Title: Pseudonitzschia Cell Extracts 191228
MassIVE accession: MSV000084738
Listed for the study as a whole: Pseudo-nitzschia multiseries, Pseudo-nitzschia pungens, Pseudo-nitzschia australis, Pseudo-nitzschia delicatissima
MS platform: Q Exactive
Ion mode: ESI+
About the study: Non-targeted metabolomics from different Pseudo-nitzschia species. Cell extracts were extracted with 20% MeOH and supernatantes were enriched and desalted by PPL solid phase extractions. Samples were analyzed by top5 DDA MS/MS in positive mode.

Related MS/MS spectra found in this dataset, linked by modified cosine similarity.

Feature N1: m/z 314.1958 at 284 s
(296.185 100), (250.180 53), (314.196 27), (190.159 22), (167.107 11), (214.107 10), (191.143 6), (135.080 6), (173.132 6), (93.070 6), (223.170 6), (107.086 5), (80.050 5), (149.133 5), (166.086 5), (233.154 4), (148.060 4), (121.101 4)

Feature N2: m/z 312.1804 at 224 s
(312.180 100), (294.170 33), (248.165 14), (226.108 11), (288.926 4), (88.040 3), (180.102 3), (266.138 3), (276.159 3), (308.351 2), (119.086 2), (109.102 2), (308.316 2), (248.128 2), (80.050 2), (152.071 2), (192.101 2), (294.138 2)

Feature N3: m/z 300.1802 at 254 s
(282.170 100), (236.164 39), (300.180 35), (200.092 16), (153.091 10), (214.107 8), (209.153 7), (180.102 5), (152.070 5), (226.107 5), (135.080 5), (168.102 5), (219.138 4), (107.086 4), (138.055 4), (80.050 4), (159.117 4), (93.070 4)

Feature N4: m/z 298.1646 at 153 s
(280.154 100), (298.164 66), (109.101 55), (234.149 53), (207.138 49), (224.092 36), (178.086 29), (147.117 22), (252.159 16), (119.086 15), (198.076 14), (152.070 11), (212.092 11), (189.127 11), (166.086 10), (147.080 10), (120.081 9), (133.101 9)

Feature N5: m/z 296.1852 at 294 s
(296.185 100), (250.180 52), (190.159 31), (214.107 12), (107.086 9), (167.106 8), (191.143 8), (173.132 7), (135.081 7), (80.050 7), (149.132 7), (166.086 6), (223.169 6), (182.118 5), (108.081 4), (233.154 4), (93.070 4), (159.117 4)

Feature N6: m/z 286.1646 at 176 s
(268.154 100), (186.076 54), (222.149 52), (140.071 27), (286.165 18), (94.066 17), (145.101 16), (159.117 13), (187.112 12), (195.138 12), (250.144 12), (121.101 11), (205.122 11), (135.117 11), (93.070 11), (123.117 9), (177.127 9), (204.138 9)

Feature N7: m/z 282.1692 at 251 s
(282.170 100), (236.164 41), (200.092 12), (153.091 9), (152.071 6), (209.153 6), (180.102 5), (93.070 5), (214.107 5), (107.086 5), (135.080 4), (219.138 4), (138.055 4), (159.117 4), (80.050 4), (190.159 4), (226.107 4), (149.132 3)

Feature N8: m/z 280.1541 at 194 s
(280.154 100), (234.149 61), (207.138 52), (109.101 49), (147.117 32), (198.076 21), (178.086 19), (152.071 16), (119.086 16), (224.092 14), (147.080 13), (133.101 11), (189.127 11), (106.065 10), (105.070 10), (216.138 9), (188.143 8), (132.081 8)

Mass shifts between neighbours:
N5 = N7 +CH2 (14.016)
N3 = N7 +H2O (18.011)
N7 = N8 +H2 (2.015)
N1 = N3 +CH2 (14.016)
N3 = N4 +H2 (2.016)
N3 = N6 +CH2 (14.016)
N2 = N3 +C (12.000)

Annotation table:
N7: Assigned ions: 236.164 C14H22NO2+, 200.092 C9H14NO4+. Neutral formula C15H23NO4 ([M+H]+); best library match Dainic Acid A, SMILES CC(C)=CCC=C(C)C1CNC(C(=O)O)C1CC(=O)O. Co-elutes with N3, which gives this ion as a fragment: possibly formed in the source.
N5: Level 3: related to the [M+H]+ ion of Dainic Acid A, CC(C)=CCC=C(C)C1CNC(C(=O)O)C1CC(=O)O, with +CH2 (+14.0157 Da). So [M+H]+ of C16H25NO4. Suggests one more CH2 (methylated form or homolog). The link is tentative.
N3: Main product ions: 282.170 C15H24NO4+, 236.164 C14H22NO2+, 214.107 C10H16NO4+, 209.153 C13H21O2+, 200.092 C9H14NO4+, 153.091 C9H13O2+. The ion is C15H26NO5+.
N8: Fragments: 234.149 C14H20NO2+, 207.138 C13H19O2+, 109.101 C8H13+. The ion is C15H22NO4+.
N1: Peaks explained: 296.185 C16H26NO4+, 250.180 C15H24NO2+. Likely formula C16H27NO5 ([M+H]+, ion C16H28NO5+).
N4: Fragment formulas: 280.154 C15H22NO4+, 234.149 C14H20NO2+, 109.101 C8H13+. Likely formula C15H23NO5 ([M+H]+, ion C15H24NO5+).
N6: Likely formula C14H23NO5 ([M+H]+, ion C14H24NO5+).
N2: Assigned ions: 294.170 C16H24NO4+, 248.165 C15H22NO2+, 226.108 C11H16NO4+, 88.040 C3H6NO2+. Likely formula C16H25NO5 ([M+H]+, ion C16H26NO5+).
